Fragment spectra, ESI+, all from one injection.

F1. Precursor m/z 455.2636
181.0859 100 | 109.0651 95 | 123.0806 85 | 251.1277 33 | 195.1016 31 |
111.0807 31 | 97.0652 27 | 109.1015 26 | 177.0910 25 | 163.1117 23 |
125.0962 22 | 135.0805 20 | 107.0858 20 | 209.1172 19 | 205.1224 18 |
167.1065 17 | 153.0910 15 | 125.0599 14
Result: Ion formula C24H39O8+; adduct and structure open. Observed at 283 s.
Annotated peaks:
251.1277: C14H19O4+
209.1172: C12H17O3+
205.1224: C13H17O2+
195.1016: C11H15O3+
181.0859: C10H13O3+
177.0910: C11H13O2+
167.1065: C10H15O2+
163.1117: C11H15O+
153.0910: C9H13O2+
135.0805: C9H11O+
125.0962: C8H13O+
125.0599: C7H9O2+
123.0806: C8H11O+
111.0807: C7H11O+
109.1015: C8H13+
109.0651: C7H9O+
107.0858: C8H11+
97.0652: C6H9O+

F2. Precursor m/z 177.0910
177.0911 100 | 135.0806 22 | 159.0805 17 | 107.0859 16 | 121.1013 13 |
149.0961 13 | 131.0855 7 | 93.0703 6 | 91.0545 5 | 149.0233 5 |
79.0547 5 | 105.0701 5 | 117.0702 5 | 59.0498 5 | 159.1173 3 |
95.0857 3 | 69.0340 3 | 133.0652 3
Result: Ion formula C11H13O2+; adduct and structure open. Co-elutes with F1, which gives this ion as a fragment: possibly formed in the source. Observed at 284 s.
Annotated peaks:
177.0911: precursor
159.0805: C11H11O+ (H2O lost)
149.0961: C10H13O+ (CO lost)
135.0806: C9H11O+ (C2H2O lost)
133.0652: C9H9O+ (C2H4O lost)
131.0855: C10H11+ (CH2O2 lost)
121.1013: C9H13+ (C2O2 lost)
117.0702: C9H9+ (C2H4O2 lost)
107.0859: C8H11+ (C3H2O2 lost)
105.0701: C8H9+ (C3H4O2 lost)
95.0857: C7H11+ (C4H2O2 lost)
93.0703: C7H9+ (C4H4O2 lost)
91.0545: C7H7+ (C4H6O2 lost)
79.0547: C6H7+ (C5H6O2 lost)
69.0340: C4H5O+
59.0498: C3H7O+

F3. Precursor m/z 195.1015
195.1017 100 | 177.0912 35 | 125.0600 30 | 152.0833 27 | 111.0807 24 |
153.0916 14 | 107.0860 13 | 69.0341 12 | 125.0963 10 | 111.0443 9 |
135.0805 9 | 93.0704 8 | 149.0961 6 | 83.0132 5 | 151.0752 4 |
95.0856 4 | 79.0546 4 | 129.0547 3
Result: Ion formula C11H15O3+; adduct and structure open. Observed at 284 s.
Annotated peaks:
195.1017: precursor
177.0912: C11H13O2+ (H2O lost)
153.0916: C9H13O2+ (C2H2O lost)
152.0833: C9H12O2+•
151.0752: C9H11O2+ (C2H4O lost)
149.0961: C10H13O+ (CH2O2 lost)
135.0805: C9H11O+ (C2H4O2 lost)
129.0547: C6H9O3+ (C5H6 lost)
125.0963: C8H13O+ (C3H2O2 lost)
125.0600: C7H9O2+ (C4H6O lost)
111.0807: C7H11O+ (C4H4O2 lost)
111.0443: C6H7O2+ (C5H8O lost)
107.0860: C8H11+ (C3H4O3 lost)
95.0856: C7H11+
93.0704: C7H9+
83.0132: C4H3O2+
79.0546: C6H7+
69.0341: C4H5O+

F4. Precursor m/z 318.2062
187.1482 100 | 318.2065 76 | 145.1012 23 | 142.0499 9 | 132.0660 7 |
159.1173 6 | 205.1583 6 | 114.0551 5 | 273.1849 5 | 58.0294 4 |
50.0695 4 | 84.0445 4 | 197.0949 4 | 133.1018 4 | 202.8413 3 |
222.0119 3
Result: Ion formula C19H28NO3+; adduct and structure open. Observed at 285 s.
Annotated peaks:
318.2065: precursor
273.1849: C18H25O2+ (CH3NO lost)
205.1583: C14H21O+
187.1482: C14H19+
159.1173: C12H15+
145.1012: C11H13+
142.0499: C6H8NO3+
132.0660: C5H10NO3+
114.0551: C5H8NO2+
58.0294: C2H4NO+

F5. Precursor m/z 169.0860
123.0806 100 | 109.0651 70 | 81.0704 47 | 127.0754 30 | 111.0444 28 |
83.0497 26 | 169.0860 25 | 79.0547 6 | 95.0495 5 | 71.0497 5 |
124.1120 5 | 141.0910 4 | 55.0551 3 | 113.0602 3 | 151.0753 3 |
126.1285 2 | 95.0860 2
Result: Ion C9H13O3+, likely [M+H]+ of C9H12O3; structure open. Observed at 288 s.
Structure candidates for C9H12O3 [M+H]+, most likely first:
22% 3-methyl-2-(3-oxobutyl)-2H-furan-5-one, CC(=O)CCC1OC(=O)C=C1C
4% 3,5-dimethyl-5-(2-oxopropyl)furan-2-one, CC(=O)CC1(C)C=C(C)C(=O)O1
3% 8-oxaspiro[4.5]decane-7,9-dione, O=C1CC2(CCCC2)CC(=O)O1
71% other
Annotated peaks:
169.0860: precursor
141.0910: C8H13O2+ (CO lost)
127.0754: C7H11O2+ (C2H2O lost)
123.0806: C8H11O+ (CH2O2 lost)
111.0444: C6H7O2+ (C3H6O lost)
109.0651: C7H9O+ (C2H4O2 lost)
95.0495: C6H7O+ (C3H6O2 lost)
83.0497: C5H7O+ (C4H6O2 lost)
81.0704: C6H9+ (C3H4O3 lost)
79.0547: C6H7+ (C3H6O3 lost)
71.0497: C4H7O+ (C5H6O2 lost)

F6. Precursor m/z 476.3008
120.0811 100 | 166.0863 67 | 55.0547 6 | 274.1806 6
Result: Ion C27H42NO6+, likely [M+H]+ of C27H41NO6; structure open. Observed at 289 s.
Annotated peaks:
274.1806: C17H24NO2+
166.0863: C9H12NO2+
120.0811: C8H10N+
55.0547: C4H7+

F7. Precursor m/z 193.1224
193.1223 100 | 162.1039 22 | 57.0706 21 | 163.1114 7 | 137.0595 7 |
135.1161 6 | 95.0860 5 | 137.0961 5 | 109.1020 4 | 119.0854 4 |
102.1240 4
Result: Ion formula C12H17O2+; adduct and structure open. Observed at 289 s.
Annotated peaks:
193.1223: precursor
163.1114: C11H15O+ (CH2O lost)
162.1039: C11H14O+•
137.0961: C9H13O+ (C3H4O lost)
137.0595: C8H9O2+ (C4H8 lost)
119.0854: C9H11+ (C3H6O2 lost)
109.1020: C8H13+ (C4H4O2 lost)
95.0860: C7H11+ (C5H6O2 lost)
57.0706: C4H9+

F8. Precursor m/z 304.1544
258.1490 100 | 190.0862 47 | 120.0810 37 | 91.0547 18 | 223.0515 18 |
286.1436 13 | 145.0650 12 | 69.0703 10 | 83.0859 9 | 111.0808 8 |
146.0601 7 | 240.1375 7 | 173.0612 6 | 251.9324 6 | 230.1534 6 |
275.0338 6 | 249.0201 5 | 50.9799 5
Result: Ion C17H22NO4+, likely [M+H]+ of C17H21NO4; structure open. Observed at 290 s.
Structure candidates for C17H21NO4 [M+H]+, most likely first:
18% 2-(3-benzyl-2,5-dioxopyrrolidin-1-yl)hexanoic acid, CCCCC(C(=O)O)N1C(=O)CC(Cc2ccccc2)C1=O
7% CCCCC(C(=O)O)N1C(=O)C2C3C=CC(C4CC34)C2C1=O
5% CCC(C)C(C(=O)O)N1C(=O)CC(Cc2ccccc2)C1=O (in silico)
70% other
Annotated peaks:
286.1436: C17H20NO3+ (H2O lost)
258.1490: C16H20NO2+ (CH2O2 lost)
190.0862: C11H12NO2+
146.0601: C9H8NO+
145.0650: C10H9O+
120.0810: C8H10N+
111.0808: C7H11O+
91.0547: C7H7+
83.0859: C6H11+
69.0703: C5H9+

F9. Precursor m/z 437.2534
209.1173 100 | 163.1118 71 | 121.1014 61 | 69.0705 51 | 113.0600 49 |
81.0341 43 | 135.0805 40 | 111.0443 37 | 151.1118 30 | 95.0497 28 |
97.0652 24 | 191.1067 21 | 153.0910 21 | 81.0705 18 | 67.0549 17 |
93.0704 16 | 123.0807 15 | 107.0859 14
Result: Ion formula C24H37O7+; adduct and structure open. Observed at 291 s.
Annotated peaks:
209.1173: C12H17O3+
191.1067: C12H15O2+
163.1118: C11H15O+
153.0910: C9H13O2+
151.1118: C10H15O+
135.0805: C9H11O+
123.0807: C8H11O+
121.1014: C9H13+
113.0600: C6H9O2+
111.0443: C6H7O2+
107.0859: C8H11+
97.0652: C6H9O+
95.0497: C6H7O+
93.0704: C7H9+
81.0705: C6H9+
81.0341: C5H5O+
69.0705: C5H9+
67.0549: C5H7+

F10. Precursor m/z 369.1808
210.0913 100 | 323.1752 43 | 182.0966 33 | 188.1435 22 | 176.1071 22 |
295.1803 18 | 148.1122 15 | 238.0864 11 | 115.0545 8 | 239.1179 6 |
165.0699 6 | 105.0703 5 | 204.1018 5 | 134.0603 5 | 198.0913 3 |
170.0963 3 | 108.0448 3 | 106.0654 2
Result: Ion C21H25N2O4+, likely [M+H]+ of C21H24N2O4; structure open. Observed at 292 s.
Annotated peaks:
323.1752: C20H23N2O2+ (CH2O2 lost)
295.1803: C19H23N2O+ (C2H2O3 lost)
239.1179: C15H15N2O+
238.0864: C15H12NO2+
210.0913: C14H12NO+
204.1018: C12H14NO2+
188.1435: C13H18N+
182.0966: C13H12N+
176.1071: C11H14NO+
165.0699: C13H9+
148.1122: C10H14N+
134.0603: C8H8NO+
115.0545: C9H7+
105.0703: C8H9+

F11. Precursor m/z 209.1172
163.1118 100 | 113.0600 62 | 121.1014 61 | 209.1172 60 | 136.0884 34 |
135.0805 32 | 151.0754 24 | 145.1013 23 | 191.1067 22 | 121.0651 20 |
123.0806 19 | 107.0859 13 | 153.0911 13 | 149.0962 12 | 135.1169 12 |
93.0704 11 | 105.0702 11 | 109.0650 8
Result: Ion formula C12H17O3+; adduct and structure open. Co-elutes with F9, which gives this ion as a fragment: possibly formed in the source. Observed at 292 s.
Annotated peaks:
209.1172: precursor
191.1067: C12H15O2+ (H2O lost)
163.1118: C11H15O+ (CH2O2 lost)
153.0911: C9H13O2+ (C3H4O lost)
151.0754: C9H11O2+ (C3H6O lost)
149.0962: C10H13O+ (C2H4O2 lost)
145.1013: C11H13+ (CH2O2 + H2O lost)
136.0884: C9H12O+•
135.1169: C10H15+ (C2H2O3 lost)
135.0805: C9H11O+ (C3H6O2 lost)
123.0806: C8H11O+ (C4H6O2 lost)
121.1014: C9H13+ (C3H4O3 lost)
121.0651: C8H9O+ (C4H8O2 lost)
113.0600: C6H9O2+ (C6H8O lost)
109.0650: C7H9O+
107.0859: C8H11+
105.0702: C8H9+
93.0704: C7H9+

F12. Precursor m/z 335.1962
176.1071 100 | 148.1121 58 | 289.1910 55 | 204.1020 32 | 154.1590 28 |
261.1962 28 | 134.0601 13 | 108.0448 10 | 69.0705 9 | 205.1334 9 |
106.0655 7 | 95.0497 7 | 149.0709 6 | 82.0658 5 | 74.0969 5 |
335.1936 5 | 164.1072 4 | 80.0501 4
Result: Ion C18H27N2O4+, likely [M+H]+ of C18H26N2O4; structure open. Observed at 293 s.
Annotated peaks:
335.1936: precursor
289.1910: C17H25N2O2+ (CH2O2 lost)
261.1962: C16H25N2O+ (C2H2O3 lost)
205.1334: C12H17N2O+
204.1020: C12H14NO2+
176.1071: C11H14NO+
164.1072: C10H14NO+
154.1590: C10H20N+
149.0709: C8H9N2O+
148.1121: C10H14N+
134.0601: C8H8NO+
108.0448: C6H6NO+
106.0655: C7H8N+
95.0497: C6H7O+
82.0658: C5H8N+
74.0969: C4H12N+
69.0705: C5H9+

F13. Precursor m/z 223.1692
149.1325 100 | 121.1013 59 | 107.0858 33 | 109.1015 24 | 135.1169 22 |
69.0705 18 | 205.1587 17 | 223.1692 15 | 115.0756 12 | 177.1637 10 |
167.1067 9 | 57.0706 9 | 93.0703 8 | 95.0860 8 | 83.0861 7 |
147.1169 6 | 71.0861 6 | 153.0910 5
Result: Ion formula C14H23O2+; adduct and structure open. Observed at 294 s.
Annotated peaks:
223.1692: precursor
205.1587: C14H21O+ (H2O lost)
177.1637: C13H21+ (CH2O2 lost)
167.1067: C10H15O2+ (C4H8 lost)
153.0910: C9H13O2+ (C5H10 lost)
149.1325: C11H17+ (C3H6O2 lost)
147.1169: C11H15+ (C3H8O2 lost)
135.1169: C10H15+ (C4H8O2 lost)
121.1013: C9H13+
115.0756: C6H11O2+
109.1015: C8H13+
107.0858: C8H11+
95.0860: C7H11+
93.0703: C7H9+
83.0861: C6H11+
71.0861: C5H11+
69.0705: C5H9+
57.0706: C4H9+

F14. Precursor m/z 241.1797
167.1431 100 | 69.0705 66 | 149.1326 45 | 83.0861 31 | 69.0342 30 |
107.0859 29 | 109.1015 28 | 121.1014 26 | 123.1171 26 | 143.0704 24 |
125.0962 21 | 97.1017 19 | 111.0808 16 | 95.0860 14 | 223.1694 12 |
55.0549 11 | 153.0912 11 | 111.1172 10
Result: Ion formula C14H25O3+; adduct and structure open. Observed at 294 s.
Annotated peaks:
223.1694: C14H23O2+ (H2O lost)
167.1431: C11H19O+ (C3H6O2 lost)
153.0912: C9H13O2+ (C5H12O lost)
149.1326: C11H17+ (C3H8O3 lost)
143.0704: C7H11O3+ (C7H14 lost)
125.0962: C8H13O+
123.1171: C9H15+
121.1014: C9H13+
111.1172: C8H15+
111.0808: C7H11O+
109.1015: C8H13+
107.0859: C8H11+
97.1017: C7H13+
95.0860: C7H11+
83.0861: C6H11+
69.0705: C5H9+
69.0342: C4H5O+
55.0549: C4H7+

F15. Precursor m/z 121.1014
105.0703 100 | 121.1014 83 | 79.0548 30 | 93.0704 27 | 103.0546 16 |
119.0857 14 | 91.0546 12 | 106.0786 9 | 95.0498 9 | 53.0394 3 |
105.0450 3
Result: Ion formula C9H13+; adduct and structure open. Likely class: Benzene and substituted derivatives. Observed at 295 s.
Annotated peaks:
121.1014: precursor
105.0703: C8H9+ (CH4 lost)
93.0704: C7H9+ (C2H4 lost)
91.0546: C7H7+ (C2H6 lost)
79.0548: C6H7+ (C3H6 lost)

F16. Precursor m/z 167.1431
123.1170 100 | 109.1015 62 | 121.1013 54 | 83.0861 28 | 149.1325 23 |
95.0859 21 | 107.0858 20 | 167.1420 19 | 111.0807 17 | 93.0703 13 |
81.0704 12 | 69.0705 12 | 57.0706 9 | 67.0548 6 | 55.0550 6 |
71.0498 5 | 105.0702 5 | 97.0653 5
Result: Ion formula C11H19O+; adduct and structure open. Possibly an in-source product of F14. Observed at 295 s.
Annotated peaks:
167.1420: precursor
149.1325: C11H17+ (H2O lost)
123.1170: C9H15+ (C2H4O lost)
121.1013: C9H13+ (C2H6O lost)
111.0807: C7H11O+ (C4H8 lost)
109.1015: C8H13+ (C3H6O lost)
107.0858: C8H11+ (C3H8O lost)
105.0702: C8H9+ (C3H10O lost)
97.0653: C6H9O+ (C5H10 lost)
95.0859: C7H11+ (C4H8O lost)
93.0703: C7H9+ (C4H10O lost)
83.0861: C6H11+ (C5H8O lost)
81.0704: C6H9+ (C5H10O lost)
71.0498: C4H7O+ (C7H12 lost)
69.0705: C5H9+ (C6H10O lost)
67.0548: C5H7+
57.0706: C4H9+
55.0550: C4H7+

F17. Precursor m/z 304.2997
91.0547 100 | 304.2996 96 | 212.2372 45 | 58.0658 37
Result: Benzododecinium, CCCCCCCCCCCC[N+](C)(C)Cc1ccccc1 or a close isomer (C21H38N, [M]+). Observed at 295 s.
Structure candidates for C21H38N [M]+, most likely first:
97% Benzododecinium, CCCCCCCCCCCC[N+](C)(C)Cc1ccccc1
3% other
Annotated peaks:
304.2996: precursor
212.2372: C14H30N+ (C7H8 lost)
91.0547: C7H7+
58.0658: C3H8N+

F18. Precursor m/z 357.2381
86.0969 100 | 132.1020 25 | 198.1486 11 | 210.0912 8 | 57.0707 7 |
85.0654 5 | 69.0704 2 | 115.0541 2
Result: Ion C18H33N2O5+, likely [M+H]+ of C18H32N2O5; structure open. Observed at 296 s.
Annotated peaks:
198.1486: C11H20NO2+
132.1020: C6H14NO2+
86.0969: C5H12N+
85.0654: C5H9O+
57.0707: C4H9+

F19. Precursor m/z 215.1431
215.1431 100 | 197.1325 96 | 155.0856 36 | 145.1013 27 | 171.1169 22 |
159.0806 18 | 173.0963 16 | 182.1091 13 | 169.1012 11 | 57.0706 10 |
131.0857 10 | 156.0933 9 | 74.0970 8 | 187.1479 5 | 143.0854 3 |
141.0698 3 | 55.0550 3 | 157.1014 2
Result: Ion formula C15H19O+; adduct and structure open. Observed at 299 s.
Annotated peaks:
215.1431: precursor
197.1325: C15H17+ (H2O lost)
187.1479: C14H19+ (CO lost)
182.1091: C14H14+•
173.0963: C12H13O+ (C3H6 lost)
171.1169: C13H15+ (C2H4O lost)
169.1012: C13H13+ (C2H6O lost)
159.0806: C11H11O+ (C4H8 lost)
155.0856: C12H11+ (C3H8O lost)
145.1013: C11H13+ (C4H6O lost)
131.0857: C10H11+ (C5H8O lost)
57.0706: C4H9+

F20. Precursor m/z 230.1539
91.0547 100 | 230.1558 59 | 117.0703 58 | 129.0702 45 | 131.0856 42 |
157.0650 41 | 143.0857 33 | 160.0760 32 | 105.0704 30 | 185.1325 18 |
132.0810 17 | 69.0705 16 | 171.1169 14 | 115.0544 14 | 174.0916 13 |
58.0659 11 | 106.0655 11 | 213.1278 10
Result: Ion formula C15H20NO+; adduct and structure open. Observed at 300 s.
Annotated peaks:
230.1558: precursor
213.1278: C15H17O+ (NH3 lost)
185.1325: C14H17+ (CH3NO lost)
174.0916: C11H12NO+ (C4H8 lost)
171.1169: C13H15+ (C2H5NO lost)
160.0760: C10H10NO+ (C5H10 lost)
157.0650: C11H9O+ (C4H11N lost)
143.0857: C11H11+ (C4H9NO lost)
132.0810: C9H10N+ (C6H10O lost)
131.0856: C10H11+ (C5H9NO lost)
129.0702: C10H9+
117.0703: C9H9+
115.0544: C9H7+
106.0655: C7H8N+
105.0704: C8H9+
91.0547: C7H7+
69.0705: C5H9+
58.0659: C3H8N+

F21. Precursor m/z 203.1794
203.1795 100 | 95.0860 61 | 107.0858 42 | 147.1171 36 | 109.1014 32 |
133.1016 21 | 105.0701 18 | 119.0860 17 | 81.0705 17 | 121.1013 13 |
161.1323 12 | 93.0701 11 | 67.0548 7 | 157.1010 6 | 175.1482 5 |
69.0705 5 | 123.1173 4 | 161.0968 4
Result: Ion formula C15H23+; adduct and structure open. Observed at 301 s.
Annotated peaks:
203.1795: precursor
175.1482: C13H19+ (C2H4 lost)
161.1323: C12H17+ (C3H6 lost)
147.1171: C11H15+ (C4H8 lost)
133.1016: C10H13+ (C5H10 lost)
123.1173: C9H15+ (C6H8 lost)
121.1013: C9H13+ (C6H10 lost)
119.0860: C9H11+ (C6H12 lost)
109.1014: C8H13+ (C7H10 lost)
107.0858: C8H11+ (C7H12 lost)
105.0701: C8H9+ (C7H14 lost)
95.0860: C7H11+
93.0701: C7H9+
81.0705: C6H9+
69.0705: C5H9+
67.0548: C5H7+

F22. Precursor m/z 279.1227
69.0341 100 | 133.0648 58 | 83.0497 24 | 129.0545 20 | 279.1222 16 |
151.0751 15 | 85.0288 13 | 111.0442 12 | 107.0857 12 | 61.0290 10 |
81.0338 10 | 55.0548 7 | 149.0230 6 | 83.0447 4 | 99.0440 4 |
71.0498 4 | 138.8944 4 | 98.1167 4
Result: Ion formula C15H19O5+; adduct and structure open. Observed at 302 s.
Annotated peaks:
279.1222: precursor
151.0751: C9H11O2+
149.0230: C8H5O3+
133.0648: C9H9O+
129.0545: C6H9O3+
111.0442: C6H7O2+
107.0857: C8H11+
99.0440: C5H7O2+
85.0288: C4H5O2+
83.0497: C5H7O+
81.0338: C5H5O+
71.0498: C4H7O+
69.0341: C4H5O+
61.0290: C2H5O2+
55.0548: C4H7+

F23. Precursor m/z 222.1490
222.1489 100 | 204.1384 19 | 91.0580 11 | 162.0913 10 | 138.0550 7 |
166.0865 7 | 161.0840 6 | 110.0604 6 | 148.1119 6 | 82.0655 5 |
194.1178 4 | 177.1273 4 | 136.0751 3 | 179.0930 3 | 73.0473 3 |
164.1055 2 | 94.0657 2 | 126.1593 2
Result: Ion formula C13H20NO2+; adduct and structure open. Observed at 305 s.
Annotated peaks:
222.1489: precursor
204.1384: C13H18NO+ (H2O lost)
194.1178: C11H16NO2+ (C2H4 lost)
177.1273: C12H17O+ (CH3NO lost)
166.0865: C9H12NO2+ (C4H8 lost)
162.0913: C10H12NO+ (C3H8O lost)
161.0840: C10H11NO+•
148.1119: C10H14N+ (C3H6O2 lost)
138.0550: C7H8NO2+ (C6H12 lost)
136.0751: C8H10NO+ (C5H10O lost)
110.0604: C6H8NO+
94.0657: C6H8N+
82.0655: C5H8N+

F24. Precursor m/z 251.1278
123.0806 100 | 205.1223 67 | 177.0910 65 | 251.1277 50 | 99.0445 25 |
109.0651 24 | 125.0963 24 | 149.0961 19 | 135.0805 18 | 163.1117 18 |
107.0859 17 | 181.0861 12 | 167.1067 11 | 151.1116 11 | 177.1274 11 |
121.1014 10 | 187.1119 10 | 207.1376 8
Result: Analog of 1,2-Dihydro-alpha-santonin (CC1=C2C3OC(=O)C(C)C3CCC2(C)CCC1=O); mass difference +1.9793, +O -CH2. Formula C14H18O4, [M+H]+. The link is tentative. Observed at 307 s.
Annotated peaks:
251.1277: precursor
207.1376: C13H19O2+ (CO2 lost)
205.1223: C13H17O2+ (CH2O2 lost)
187.1119: C13H15O+ (CH2O2 + H2O lost)
177.1274: C12H17O+ (C2H2O3 lost)
177.0910: C11H13O2+ (C3H6O2 lost)
167.1067: C10H15O2+ (C4H4O2 lost)
163.1117: C11H15O+ (C3H4O3 lost)
151.1116: C10H15O+
149.0961: C10H13O+
135.0805: C9H11O+
123.0806: C8H11O+
121.1014: C9H13+
109.0651: C7H9O+
107.0859: C8H11+
99.0445: C5H7O2+

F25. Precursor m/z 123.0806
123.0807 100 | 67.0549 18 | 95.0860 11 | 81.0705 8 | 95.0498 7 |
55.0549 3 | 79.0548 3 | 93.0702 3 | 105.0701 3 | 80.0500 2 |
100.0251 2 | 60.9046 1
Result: Ion formula C8H11O+; adduct and structure open. Observed at 307 s.
Annotated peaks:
123.0807: precursor
105.0701: C8H9+ (H2O lost)
95.0860: C7H11+ (CO lost)
95.0498: C6H7O+ (C2H4 lost)
93.0702: C7H9+ (CH2O lost)
81.0705: C6H9+ (C2H2O lost)
79.0548: C6H7+ (C2H4O lost)
67.0549: C5H7+ (C3H4O lost)
55.0549: C4H7+ (C4H4O lost)

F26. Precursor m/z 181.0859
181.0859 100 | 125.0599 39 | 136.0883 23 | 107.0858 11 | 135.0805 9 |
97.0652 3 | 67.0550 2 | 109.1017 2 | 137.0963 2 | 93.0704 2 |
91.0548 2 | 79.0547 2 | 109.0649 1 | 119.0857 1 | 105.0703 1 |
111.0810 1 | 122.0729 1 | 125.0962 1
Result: Ion formula C10H13O3+; adduct and structure open. Observed at 307 s.
Annotated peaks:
181.0859: precursor
137.0963: C9H13O+ (CO2 lost)
136.0883: C9H12O+•
135.0805: C9H11O+ (CH2O2 lost)
125.0599: C7H9O2+ (C3H4O lost)
109.1017: C8H13+ (C2O3 lost)
107.0858: C8H11+ (C2H2O3 lost)
97.0652: C6H9O+ (C4H4O2 lost)
67.0550: C5H7+

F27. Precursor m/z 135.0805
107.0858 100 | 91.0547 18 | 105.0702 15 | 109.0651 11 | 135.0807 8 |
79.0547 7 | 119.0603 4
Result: Ion formula C9H11O+; adduct and structure open. Observed at 309 s.
Annotated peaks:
135.0807: precursor
109.0651: C7H9O+ (C2H2 lost)
107.0858: C8H11+ (CO lost)
105.0702: C8H9+ (CH2O lost)
91.0547: C7H7+ (C2H4O lost)
79.0547: C6H7+ (C3H4O lost)

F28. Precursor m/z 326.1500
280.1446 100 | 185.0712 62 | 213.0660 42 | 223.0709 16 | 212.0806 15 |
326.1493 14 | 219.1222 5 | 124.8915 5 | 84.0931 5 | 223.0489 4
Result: Ion C18H20N3O3+, likely [M+H]+ of C18H19N3O3; structure open. Observed at 319 s.
Structure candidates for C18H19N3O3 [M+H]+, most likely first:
5% CCC(C)C(NC(=O)c1cc2c(cn1)[nH]c1ccccc12)C(=O)O
4% CC(C)CC(NC(=O)c1nccc2c1[nH]c1ccccc12)C(=O)O (in silico)
3% CC(C)CC(NC(=O)c1cc2c(cn1)[nH]c1ccccc12)C(=O)O
88% other
Annotated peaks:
326.1493: precursor
280.1446: C17H18N3O+ (CH2O2 lost)
213.0660: C12H9N2O2+
185.0712: C11H9N2O+

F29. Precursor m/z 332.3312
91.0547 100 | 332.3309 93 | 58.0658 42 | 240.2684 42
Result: Benzyl-dimethyl-tetradecylammonium, CCCCCCCCCCCCCC[N+](C)(C)Cc1ccccc1 or a close isomer (C23H42N, [M]+). Observed at 322 s.
Structure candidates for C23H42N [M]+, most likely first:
97% Benzyl-dimethyl-tetradecylammonium, CCCCCCCCCCCCCC[N+](C)(C)Cc1ccccc1
3% other
Annotated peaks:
332.3309: precursor
240.2684: C16H34N+ (C7H8 lost)
91.0547: C7H7+
58.0658: C3H8N+

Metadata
Listed for the study as a whole: Botrytis cinerea, Bacillus subtilis
Acquired on: Q Exactive HF
Preparation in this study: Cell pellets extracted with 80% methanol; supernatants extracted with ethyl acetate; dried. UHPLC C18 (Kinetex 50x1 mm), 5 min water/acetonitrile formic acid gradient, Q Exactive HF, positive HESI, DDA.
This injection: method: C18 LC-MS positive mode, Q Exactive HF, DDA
Data set: Botrytis-Bacillus - Interaction
MassIVE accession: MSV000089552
